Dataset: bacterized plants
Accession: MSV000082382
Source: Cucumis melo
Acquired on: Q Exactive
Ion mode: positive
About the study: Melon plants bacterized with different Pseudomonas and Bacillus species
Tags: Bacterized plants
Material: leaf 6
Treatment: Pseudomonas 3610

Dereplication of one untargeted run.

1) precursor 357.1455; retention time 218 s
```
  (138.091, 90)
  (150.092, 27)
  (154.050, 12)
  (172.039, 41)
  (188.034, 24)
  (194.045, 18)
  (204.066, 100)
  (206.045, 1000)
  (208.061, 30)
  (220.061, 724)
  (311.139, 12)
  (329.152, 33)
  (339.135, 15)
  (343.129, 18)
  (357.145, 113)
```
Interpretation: Ion formula C19H21N2O5+; adduct and structure open.
Assigned peaks: 138.091 C8H12NO+; 172.039 C10H6NO2+ (C9H15NO3 lost); 204.066 C11H10NO3+ (C8H11NO2 lost); 206.045 C10H8NO4+ (C9H13NO lost); 220.061 C11H10NO4+ (C8H11NO lost); 357.145 precursor

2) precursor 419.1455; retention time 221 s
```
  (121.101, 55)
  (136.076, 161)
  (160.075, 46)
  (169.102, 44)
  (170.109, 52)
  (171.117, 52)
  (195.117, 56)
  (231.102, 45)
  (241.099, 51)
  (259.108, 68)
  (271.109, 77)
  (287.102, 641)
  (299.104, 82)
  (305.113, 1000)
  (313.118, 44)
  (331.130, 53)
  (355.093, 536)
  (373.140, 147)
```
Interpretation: Likely formula C20H22N2O8 ([M+H]+, ion C20H23N2O8+).
Assigned peaks: 121.101 C9H13+; 136.076 C8H10NO+; 160.075 C10H10NO+; 169.102 C13H13+; 171.117 C13H15+; 195.117 C15H15+; 231.102 C14H15O3+ (C6H8N2O5 lost); 259.108 C14H15N2O3+ (C6H8O5 lost); 271.109 C15H15N2O3+ (C5H8O5 lost); 287.102 C15H15N2O4+ (C5H8O4 lost); 299.104 C16H15N2O4+ (C4H8O4 lost); 305.113 C15H17N2O5+ (C5H6O3 lost); 313.118 C17H17N2O4+ (C3H6O4 lost); 331.130 C17H19N2O5+ (C3H4O3 lost); 355.093 C18H15N2O6+ (C2H8O2 lost); 373.140 C19H21N2O6+ (CH2O2 lost)

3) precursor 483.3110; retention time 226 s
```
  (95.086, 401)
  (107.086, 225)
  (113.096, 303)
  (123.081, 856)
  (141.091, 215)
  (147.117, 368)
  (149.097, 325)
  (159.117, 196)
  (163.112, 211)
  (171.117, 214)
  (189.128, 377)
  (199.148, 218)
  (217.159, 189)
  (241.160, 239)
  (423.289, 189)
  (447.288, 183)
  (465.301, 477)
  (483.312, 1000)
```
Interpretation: Ion formula C30H43O5+; adduct and structure open. Class: Steroids and steroid derivatives.
Assigned peaks: 95.086 C7H11+; 107.086 C8H11+; 113.096 C7H13O+; 123.081 C8H11O+; 141.091 C8H13O2+; 147.117 C11H15+; 149.097 C10H13O+; 159.117 C12H15+; 163.112 C11H15O+; 171.117 C13H15+; 189.128 C13H17O+; 199.148 C15H19+; 217.159 C15H21O+; 241.160 C17H21O+; 423.289 C28H39O3+ (C2H4O2 lost); 447.288 C30H39O3+ (2 H2O lost); 465.301 C30H41O4+ (H2O lost); 483.312 precursor

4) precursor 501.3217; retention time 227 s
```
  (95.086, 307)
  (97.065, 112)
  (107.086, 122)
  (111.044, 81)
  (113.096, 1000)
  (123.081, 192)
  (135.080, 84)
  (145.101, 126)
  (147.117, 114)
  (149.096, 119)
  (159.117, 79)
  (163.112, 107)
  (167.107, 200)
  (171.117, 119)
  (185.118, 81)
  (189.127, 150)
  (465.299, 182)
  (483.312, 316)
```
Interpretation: Ion formula C30H45O6+; adduct and structure open.
Assigned peaks: 95.086 C7H11+; 97.065 C6H9O+; 107.086 C8H11+; 111.044 C6H7O2+; 113.096 C7H13O+; 123.081 C8H11O+; 135.080 C9H11O+; 145.101 C11H13+; 147.117 C11H15+; 149.096 C10H13O+; 159.117 C12H15+; 163.112 C11H15O+; 167.107 C10H15O2+; 171.117 C13H15+; 185.118 C10H17O3+; 189.127 C13H17O+; 483.312 C30H43O5+ (H2O lost)

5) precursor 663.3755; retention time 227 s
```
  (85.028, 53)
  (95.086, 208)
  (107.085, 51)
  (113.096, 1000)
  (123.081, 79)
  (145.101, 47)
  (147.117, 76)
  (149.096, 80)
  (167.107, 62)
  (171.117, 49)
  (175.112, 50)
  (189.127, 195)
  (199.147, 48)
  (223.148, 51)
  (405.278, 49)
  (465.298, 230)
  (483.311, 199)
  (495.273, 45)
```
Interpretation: Ion formula C36H55O11+; adduct and structure open.
Assigned peaks: 85.028 C4H5O2+; 95.086 C7H11+; 107.085 C8H11+; 113.096 C7H13O+; 123.081 C8H11O+; 145.101 C11H13+; 147.117 C11H15+; 149.096 C10H13O+; 167.107 C10H15O2+; 171.117 C13H15+; 175.112 C12H15O+; 189.127 C13H17O+; 223.148 C17H19+; 405.278 C28H37O2+; 483.311 C30H43O5+ (C6H12O6 lost)

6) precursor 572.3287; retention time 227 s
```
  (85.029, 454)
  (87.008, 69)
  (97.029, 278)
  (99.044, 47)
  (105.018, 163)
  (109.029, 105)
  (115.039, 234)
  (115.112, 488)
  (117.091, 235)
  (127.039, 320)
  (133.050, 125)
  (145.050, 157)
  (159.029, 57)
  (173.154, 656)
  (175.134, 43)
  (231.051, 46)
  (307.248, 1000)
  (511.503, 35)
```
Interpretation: Likely formula C25H46O13 ([M+NH4]+, ion C25H50NO13+).
Assigned peaks: 85.029 C4H5O2+; 87.008 C3H3O3+; 97.029 C5H5O2+; 99.044 C5H7O2+; 105.018 C3H5O4+; 109.029 C6H5O2+; 115.039 C5H7O3+; 115.112 C7H15O+; 117.091 C6H13O2+; 127.039 C6H7O3+; 133.050 C5H9O4+; 145.050 C6H9O4+; 159.029 C6H7O5+; 173.154 C10H21O2+; 175.134 C9H19O3+; 231.051 C9H11O7+; 307.248 C16H35O5+

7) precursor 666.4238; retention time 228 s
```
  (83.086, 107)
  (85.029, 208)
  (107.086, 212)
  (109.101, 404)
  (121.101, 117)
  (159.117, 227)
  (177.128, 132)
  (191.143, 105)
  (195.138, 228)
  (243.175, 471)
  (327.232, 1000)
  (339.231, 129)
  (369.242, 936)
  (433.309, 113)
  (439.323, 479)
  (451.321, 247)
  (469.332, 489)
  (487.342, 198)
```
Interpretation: Likely formula C36H56O10 ([M+NH4]+, ion C36H60NO10+).
Assigned peaks: 83.086 C6H11+; 85.029 C4H5O2+; 107.086 C8H11+; 109.101 C8H13+; 121.101 C9H13+; 159.117 C12H15+; 177.128 C12H17O+; 191.143 C13H19O+; 195.138 C12H19O2+; 243.175 C17H23O+; 327.232 C22H31O2+; 369.242 C24H33O3+; 439.323 C29H43O3+; 469.332 C30H45O4+ (C6H15NO6 lost); 487.342 C30H47O5+ (C6H13NO5 lost)

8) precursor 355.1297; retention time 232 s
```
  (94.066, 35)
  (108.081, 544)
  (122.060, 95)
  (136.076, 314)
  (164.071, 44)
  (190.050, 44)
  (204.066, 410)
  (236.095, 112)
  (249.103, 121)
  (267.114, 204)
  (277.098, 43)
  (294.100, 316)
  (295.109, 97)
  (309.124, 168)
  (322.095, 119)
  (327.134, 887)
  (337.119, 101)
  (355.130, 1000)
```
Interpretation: Ion formula C19H19N2O5+; adduct and structure open.
Assigned peaks: 108.081 C7H10N+; 122.060 C7H8NO+; 136.076 C8H10NO+; 164.071 C9H10NO2+ (C10H9NO3 lost); 190.050 C10H8NO3+ (C9H11NO2 lost); 204.066 C11H10NO3+ (C8H9NO2 lost); 236.095 C15H12N2O+•; 249.103 C16H13N2O+ (C3H6O4 lost); 267.114 C16H15N2O2+ (C3H4O3 lost); 277.098 C17H13N2O2+ (C2H6O3 lost); 294.100 C17H14N2O3+•; 295.109 C17H15N2O3+ (C2H4O2 lost); 309.124 C18H17N2O3+ (CH2O2 lost); 322.095 C18H14N2O4+•; 327.134 C18H19N2O4+ (CO lost); 337.119 C19H17N2O4+ (H2O lost); 355.130 precursor

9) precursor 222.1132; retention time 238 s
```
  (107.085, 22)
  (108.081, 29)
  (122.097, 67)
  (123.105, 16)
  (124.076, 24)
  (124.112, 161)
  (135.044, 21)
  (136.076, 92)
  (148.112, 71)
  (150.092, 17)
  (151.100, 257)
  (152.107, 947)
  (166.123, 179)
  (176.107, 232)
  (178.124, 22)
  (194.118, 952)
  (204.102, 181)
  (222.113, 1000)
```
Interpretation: Likely formula C12H15NO3 ([M+H]+, ion C12H16NO3+).
Assigned peaks: 122.097 C8H12N+ (C4H4O3 lost); 124.112 C8H14N+ (C4H2O3 lost); 136.076 C8H10NO+ (C4H6O2 lost); 148.112 C10H14N+ (C2H2O3 lost); 151.100 C9H13NO+•; 152.107 C9H14NO+ (C3H2O2 lost); 166.123 C10H16NO+ (C2O2 lost); 176.107 C11H14NO+ (CH2O2 lost); 194.118 C11H16NO2+ (CO lost); 204.102 C12H14NO2+ (H2O lost); 222.113 precursor

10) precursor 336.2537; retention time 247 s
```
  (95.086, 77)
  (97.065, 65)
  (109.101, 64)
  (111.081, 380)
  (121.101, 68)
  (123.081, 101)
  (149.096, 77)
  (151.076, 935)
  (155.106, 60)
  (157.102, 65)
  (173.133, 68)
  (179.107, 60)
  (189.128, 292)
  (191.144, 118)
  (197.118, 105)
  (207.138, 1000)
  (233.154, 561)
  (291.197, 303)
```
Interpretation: Ion formula C20H34NO3+; adduct and structure open.
Assigned peaks: 95.086 C7H11+; 97.065 C6H9O+; 109.101 C8H13+; 111.081 C7H11O+; 121.101 C9H13+; 123.081 C8H11O+; 149.096 C10H13O+ (C10H21NO2 lost); 151.076 C9H11O2+ (C11H23NO lost); 155.106 C9H15O2+ (C11H19NO lost); 157.102 C12H13+ (C8H21NO3 lost); 173.133 C13H17+ (C7H17NO3 lost); 179.107 C11H15O2+ (C9H19NO lost); 189.128 C13H17O+ (C7H17NO2 lost); 197.118 C11H17O3+ (C9H17N lost); 207.138 C13H19O2+ (C7H15NO lost); 233.154 C15H21O2+ (C5H13NO lost)

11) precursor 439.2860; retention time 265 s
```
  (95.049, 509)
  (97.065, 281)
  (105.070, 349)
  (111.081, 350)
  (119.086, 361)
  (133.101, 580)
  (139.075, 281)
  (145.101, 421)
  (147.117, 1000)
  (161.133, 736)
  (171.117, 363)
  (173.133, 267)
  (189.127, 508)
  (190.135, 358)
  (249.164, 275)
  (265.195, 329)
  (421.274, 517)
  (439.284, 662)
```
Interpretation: Ion formula C28H39O4+; adduct and structure open.
Assigned peaks: 95.049 C6H7O+; 97.065 C6H9O+; 105.070 C8H9+; 111.081 C7H11O+; 119.086 C9H11+; 133.101 C10H13+; 139.075 C8H11O2+; 145.101 C11H13+; 147.117 C11H15+; 161.133 C12H17+; 171.117 C13H15+; 173.133 C13H17+; 189.127 C13H17O+; 190.135 C13H18O+•; 249.164 C19H21+ (C9H18O4 lost); 265.195 C20H25+ (C8H14O4 lost); 421.274 C28H37O3+ (H2O lost); 439.284 precursor

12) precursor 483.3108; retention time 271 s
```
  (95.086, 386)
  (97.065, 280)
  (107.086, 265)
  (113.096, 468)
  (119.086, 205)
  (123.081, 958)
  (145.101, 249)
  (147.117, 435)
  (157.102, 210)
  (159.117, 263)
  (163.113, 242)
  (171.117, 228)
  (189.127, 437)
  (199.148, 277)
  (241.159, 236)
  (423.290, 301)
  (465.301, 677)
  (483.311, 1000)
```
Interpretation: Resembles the [M+H-2H2O]+ spectrum of Cucurbitacin D (CC(C)(O)C=CC(=O)C(C)(O)C1C(O)CC2(C)C3CC=C4C(CC(O)C(=O)C4(C)C)C3(C)C(=O)CC12C, m/z 481.2949); the precursor differs by +H2. That gives C30H43O5+. The link is tentative.
Assigned peaks: 95.086 C7H11+; 97.065 C6H9O+; 107.086 C8H11+; 113.096 C7H13O+; 119.086 C9H11+; 123.081 C8H11O+; 145.101 C11H13+; 147.117 C11H15+; 157.102 C12H13+; 159.117 C12H15+; 163.113 C11H15O+; 171.117 C13H15+; 189.127 C13H17O+; 199.148 C15H19+; 241.159 C17H21O+; 423.290 C28H39O3+ (C2H4O2 lost); 465.301 C30H41O4+ (H2O lost); 483.311 precursor

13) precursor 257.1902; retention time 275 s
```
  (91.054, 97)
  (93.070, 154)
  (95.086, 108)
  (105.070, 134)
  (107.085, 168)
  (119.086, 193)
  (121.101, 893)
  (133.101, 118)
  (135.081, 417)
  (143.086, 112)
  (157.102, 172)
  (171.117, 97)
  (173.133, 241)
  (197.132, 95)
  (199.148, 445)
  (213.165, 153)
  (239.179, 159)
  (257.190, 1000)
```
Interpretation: Ion formula C18H25O+; adduct and structure open. Class: Prenol lipids.
Assigned peaks: 91.054 C7H7+ (C11H18O lost); 93.070 C7H9+ (C11H16O lost); 95.086 C7H11+ (C11H14O lost); 105.070 C8H9+ (C10H16O lost); 107.085 C8H11+ (C10H14O lost); 119.086 C9H11+ (C9H14O lost); 121.101 C9H13+ (C9H12O lost); 133.101 C10H13+ (C8H12O lost); 135.081 C9H11O+ (C9H14 lost); 143.086 C11H11+ (C7H14O lost); 157.102 C12H13+ (C6H12O lost); 171.117 C13H15+ (C5H10O lost); 173.133 C13H17+ (C5H8O lost); 197.132 C15H17+ (C3H8O lost); 199.148 C15H19+ (C3H6O lost); 213.165 C16H21+ (C2H4O lost); 239.179 C18H23+ (H2O lost); 257.190 precursor

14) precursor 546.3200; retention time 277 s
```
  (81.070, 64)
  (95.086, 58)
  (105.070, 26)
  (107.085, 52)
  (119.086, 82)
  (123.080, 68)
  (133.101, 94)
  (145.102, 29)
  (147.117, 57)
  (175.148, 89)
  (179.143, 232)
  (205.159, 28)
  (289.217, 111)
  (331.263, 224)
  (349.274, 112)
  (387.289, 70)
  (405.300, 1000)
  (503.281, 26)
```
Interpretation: Ion formula C27H49NO8P+; adduct and structure open.
Assigned peaks: 81.070 C6H9+; 95.086 C7H11+; 107.085 C8H11+; 119.086 C9H11+; 123.080 C8H11O+; 133.101 C10H13+; 147.117 C11H15+; 175.148 C13H19+; 179.143 C12H19O+; 289.217 C19H29O2+; 331.263 C22H35O2+; 349.274 C22H37O3+ (C5H12NO5P lost); 387.289 C25H39O3+ (C2H10NO5P lost); 405.300 C25H41O4+ (C2H8NO4P lost)

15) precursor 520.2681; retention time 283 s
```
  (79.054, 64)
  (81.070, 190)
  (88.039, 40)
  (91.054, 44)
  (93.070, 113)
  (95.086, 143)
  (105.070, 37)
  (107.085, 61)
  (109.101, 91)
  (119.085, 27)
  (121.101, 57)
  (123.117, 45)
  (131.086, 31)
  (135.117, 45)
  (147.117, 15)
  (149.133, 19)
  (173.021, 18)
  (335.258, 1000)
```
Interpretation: Ion formula C24H43NO9P+; adduct and structure open.
Assigned peaks: 79.054 C6H7+; 81.070 C6H9+; 91.054 C7H7+; 93.070 C7H9+; 95.086 C7H11+; 107.085 C8H11+; 109.101 C8H13+; 121.101 C9H13+; 123.117 C9H15+; 135.117 C10H15+; 335.258 C21H35O3+ (C3H8NO6P lost)

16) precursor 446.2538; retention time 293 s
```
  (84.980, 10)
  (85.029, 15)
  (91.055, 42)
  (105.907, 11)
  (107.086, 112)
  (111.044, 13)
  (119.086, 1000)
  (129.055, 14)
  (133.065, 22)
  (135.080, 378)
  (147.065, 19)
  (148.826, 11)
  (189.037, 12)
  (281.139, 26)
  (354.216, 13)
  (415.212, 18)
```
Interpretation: Likely formula C25H32O6 ([M+NH4]+, ion C25H36NO6+).
Ranked candidates for C25H32O6 [M+NH4]+: Cc1ccc(C2OC(C(O)CO)C3OC(c4ccc(C)c(C)c4)OC(C)C3O2)cc1C 13%; Cc1ccc(C2OC3COC(c4ccc(C(C)C)cc4)OC3C(C(O)CO)O2)cc1C 9%; Cc1ccc(C2OCC3OC(c4ccc(C(C)C)cc4)OC(C(O)CO)C3O2)cc1C 5%; something else 73%
Assigned peaks: 91.055 C7H7+; 107.086 C8H11+; 119.086 C9H11+; 135.080 C9H11O+

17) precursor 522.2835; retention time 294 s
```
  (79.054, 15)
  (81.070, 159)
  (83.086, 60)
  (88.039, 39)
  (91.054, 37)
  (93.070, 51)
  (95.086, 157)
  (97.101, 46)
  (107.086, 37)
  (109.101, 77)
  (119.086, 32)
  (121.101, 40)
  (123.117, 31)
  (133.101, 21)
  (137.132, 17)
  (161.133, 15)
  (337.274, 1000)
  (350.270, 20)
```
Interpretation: Ion formula C24H45NO9P+; adduct and structure open. Class: Glycerophospholipids.
Assigned peaks: 81.070 C6H9+; 83.086 C6H11+; 93.070 C7H9+; 95.086 C7H11+; 97.101 C7H13+; 109.101 C8H13+; 337.274 C21H37O3+ (C3H8NO6P lost)

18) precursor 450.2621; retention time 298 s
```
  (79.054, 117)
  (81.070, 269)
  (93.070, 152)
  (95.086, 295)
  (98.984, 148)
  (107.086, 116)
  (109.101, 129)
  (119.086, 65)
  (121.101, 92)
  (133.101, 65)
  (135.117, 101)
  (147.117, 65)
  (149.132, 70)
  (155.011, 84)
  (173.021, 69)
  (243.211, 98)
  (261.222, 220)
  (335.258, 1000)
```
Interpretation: Ion formula C21H41NO7P+; adduct and structure open. Class: Glycerophospholipids.
Assigned peaks: 79.054 C6H7+; 81.070 C6H9+; 93.070 C7H9+; 95.086 C7H11+; 98.984 H4O4P+; 107.086 C8H11+; 109.101 C8H13+; 119.086 C9H11+; 121.101 C9H13+; 133.101 C10H13+; 135.117 C10H15+; 147.117 C11H15+; 149.132 C11H17+; 155.011 C3H8O5P+; 173.021 C3H10O6P+; 243.211 C18H27+; 261.222 C18H29O+ (C3H12NO6P lost)

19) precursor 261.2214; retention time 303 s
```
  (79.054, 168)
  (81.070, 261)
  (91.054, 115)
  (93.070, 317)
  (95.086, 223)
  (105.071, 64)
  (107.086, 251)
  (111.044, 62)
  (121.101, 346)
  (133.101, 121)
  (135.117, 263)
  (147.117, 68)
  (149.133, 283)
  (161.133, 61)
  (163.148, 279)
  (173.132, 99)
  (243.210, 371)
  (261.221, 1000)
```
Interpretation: Ion formula C18H29O+; adduct and structure open.
Assigned peaks: 79.054 C6H7+ (C12H22O lost); 81.070 C6H9+ (C12H20O lost); 91.054 C7H7+ (C11H22O lost); 93.070 C7H9+ (C11H20O lost); 95.086 C7H11+ (C11H18O lost); 105.071 C8H9+ (C10H20O lost); 107.086 C8H11+ (C10H18O lost); 121.101 C9H13+ (C9H16O lost); 133.101 C10H13+ (C8H16O lost); 135.117 C10H15+ (C8H14O lost); 147.117 C11H15+ (C7H14O lost); 149.133 C11H17+ (C7H12O lost); 161.133 C12H17+ (C6H12O lost); 163.148 C12H19+ (C6H10O lost); 173.132 C13H17+ (C5H12O lost); 243.210 C18H27+ (H2O lost); 261.221 precursor

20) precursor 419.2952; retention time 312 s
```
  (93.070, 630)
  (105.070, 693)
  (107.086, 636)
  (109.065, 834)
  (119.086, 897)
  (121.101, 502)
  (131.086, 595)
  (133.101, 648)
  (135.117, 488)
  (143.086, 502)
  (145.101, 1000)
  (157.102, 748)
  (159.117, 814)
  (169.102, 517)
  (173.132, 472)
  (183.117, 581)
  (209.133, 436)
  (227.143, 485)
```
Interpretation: Tentative composition C29H39O2+.
Assigned peaks: 93.070 C7H9+; 105.070 C8H9+; 107.086 C8H11+; 109.065 C7H9O+; 119.086 C9H11+; 121.101 C9H13+; 131.086 C10H11+; 133.101 C10H13+; 135.117 C10H15+; 143.086 C11H11+; 145.101 C11H13+; 157.102 C12H13+; 159.117 C12H15+; 169.102 C13H13+; 173.132 C13H17+; 183.117 C14H15+; 209.133 C16H17+; 227.143 C16H19O+ (C13H20O lost)
